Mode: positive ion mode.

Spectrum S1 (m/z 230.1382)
71.0496 , 5 C4H7O+
72.0812 , 7
85.0650 , 11 C5H9O+
86.0967 , 11
93.0701 , 13 C7H9+
95.0492 , 100 C6H7O+
95.0856 , 18 C7H11+
96.0526 , 11
99.0442 , 39 C5H7O2+
101.0235 , 4
107.0855 , 7 C8H11+
109.0649 , 14 C7H9O+
111.0442 , 5 C6H7O2+
111.0805 , 5 C7H11O+
121.0649 , 14 C8H9O+
123.0805 , 4
129.0546 , 8 C6H9O3+
135.0805 , 35 C9H11O+
149.0961 , 7 C10H13O+
151.1118 , 5 C10H15O+
153.0912 , 39 C9H13O2+
154.0947 , 5
155.0705 , 5 C8H11O3+
167.1070 , 6 C10H15O2+
169.1227 , 10 C10H17O2+
177.0914 , 9 C11H13O2+
195.1017 , 24 C11H15O3+
213.1124 , 8 C11H17O4+
What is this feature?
Composition C11H20NO4+; not identified further. Retention 1.7 min.

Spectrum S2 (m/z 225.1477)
71.0495 , 29 C4H7O+
85.0650 , 58 C5H9O+
93.0701 , 19 C7H9+
95.0492 , 34 C6H7O+
95.0856 , 22 C7H11+
97.0649 , 22 C6H9O+
99.0441 , 51 C5H7O2+
105.0700 , 26 C8H9+
107.0856 , 33 C8H11+
109.0650 , 26 C7H9O+
109.1012 , 20 C8H13+
111.0805 , 45 C7H11O+
119.0856 , 27 C9H11+
121.1013 , 23
123.0806 , 31
125.0961 , 26
125.1073 , 18
137.0963 , 22 C9H13O+
139.0757 , 24 C8H11O2+
143.0707 , 24 C7H11O3+
147.0805 , 29 C10H11O+
147.1171 , 27 C11H15+
149.0963 , 48 C10H13O+
161.0963 , 21 C11H13O+
165.0911 , 29 C10H13O2+
189.1272 , 28 C13H17O+
207.1024 , 25
207.1378 , 100 C13H19O2+
Identity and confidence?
Ion C13H21O3+, likely [M+H]+ of C13H20O3; structure open. Retention 1.7 min.

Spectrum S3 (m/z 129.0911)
55.0184 , 6 C3H3O+
55.0548 , 66 C4H7+
56.9653 , 6
58.0657 , 4
67.0547 , 3
69.0703 , 50 C5H9+
71.0495 , 3
83.0493 , 3
83.0857 , 100 C6H11+
84.0445 , 3
84.0811 , 5
84.0887 , 3
86.0065 , 5
87.0806 , 5 C5H11O+
88.9527 , 3
93.0701 , 3
97.0077 , 4
111.0805 , 11 C7H11O+
113.0359 , 4
116.0022 , 2
118.0463 , 3
129.0911 , 5 C7H13O2+ precursor
Identity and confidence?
Ion C7H13O2+, likely [M+H]+ of C7H12O2; structure open. Likely class: Lactones. Retention 1.7 min.
Possible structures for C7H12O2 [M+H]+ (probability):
  CCC1CCCC(=O)O1: 0.04
  4-butan-2-yloxetan-2-one, CCC(C)C1CC(=O)O1: 0.04
  CC1CCC(=O)OC1C: 0.04
  not listed: 0.88

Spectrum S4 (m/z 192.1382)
56.9654 , 16
59.0497 , 26 C3H7O+
69.0703 , 15 C5H9+
74.0604 , 12 C3H8NO+
81.0701 , 8 C6H9+
86.0965 , 13 C5H12N+
91.0543 , 10 C7H7+
93.0702 , 8 C7H9+
105.0700 , 100 C8H9+
107.0854 , 10 C8H11+
107.9599 , 13
109.0649 , 8 C7H9O+
121.0648 , 7 C8H9O+
123.9644 , 7
133.0648 , 26 C9H9O+
133.1013 , 18
134.0964 , 72 C9H12N+
135.0806 , 28 C9H11O+
136.0616 , 13
137.0591 , 13
145.1014 , 8 C11H13+
147.0806 , 13 C10H11O+
149.0959 , 8 C10H13O+
158.0237 , 12
161.0596 , 13
175.0772 , 11
177.0550 , 7
192.1383 , 64 C12H18NO+ precursor
Identity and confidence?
Ion C12H18NO+, likely [M+H]+ of C12H17NO; structure open. Retention 1.7 min.
Possible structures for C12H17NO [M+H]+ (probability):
  4-(2-phenylethylamino)butan-2-one, CC(=O)CCNCCc1ccccc1: 0.40
  not listed: 0.60

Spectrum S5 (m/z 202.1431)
67.0546 , 3
71.0495 , 8 C4H7O+
73.0651 , 4 C4H9O+
81.0701 , 6 C6H9+
86.0967 , 3
88.0395 , 100 C3H6NO2+
93.0700 , 8 C7H9+
95.0856 , 12 C7H11+
97.0649 , 15 C6H9O+
99.0442 , 10 C5H7O2+
99.0805 , 10 C6H11O+
105.0700 , 3
107.0856 , 4 C8H11+
111.0805 , 6 C7H11O+
121.1013 , 4
123.0805 , 5
137.0963 , 5 C9H13O+
139.0754 , 19 C8H11O2+
155.1066 , 4 C9H15O2+
156.1385 , 17 C9H18NO+
165.0912 , 4
167.0704 , 6
167.1071 , 3
169.0137 , 3
183.1021 , 5
183.1380 , 6
184.1320 , 5
202.1444 , 4 C10H20NO3+ precursor
Which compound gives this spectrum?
Ion C10H20NO3+, likely [M+H]+ of C10H19NO3; structure open. Retention 1.7 min.

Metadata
Organism or sample type: Homo sapiens
Mass spectrometer: Q Exactive
Study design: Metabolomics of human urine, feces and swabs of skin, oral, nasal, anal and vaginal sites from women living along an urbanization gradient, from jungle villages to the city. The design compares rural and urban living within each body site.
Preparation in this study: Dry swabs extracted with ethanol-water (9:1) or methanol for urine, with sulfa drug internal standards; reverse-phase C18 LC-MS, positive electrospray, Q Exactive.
Run details: method: C18 positive ESI, Q Exactive; clinical group: healthy; extract: ethanol-water (9:1); material: vagina
Study: Amerindians UrbanizationGradient
MassIVE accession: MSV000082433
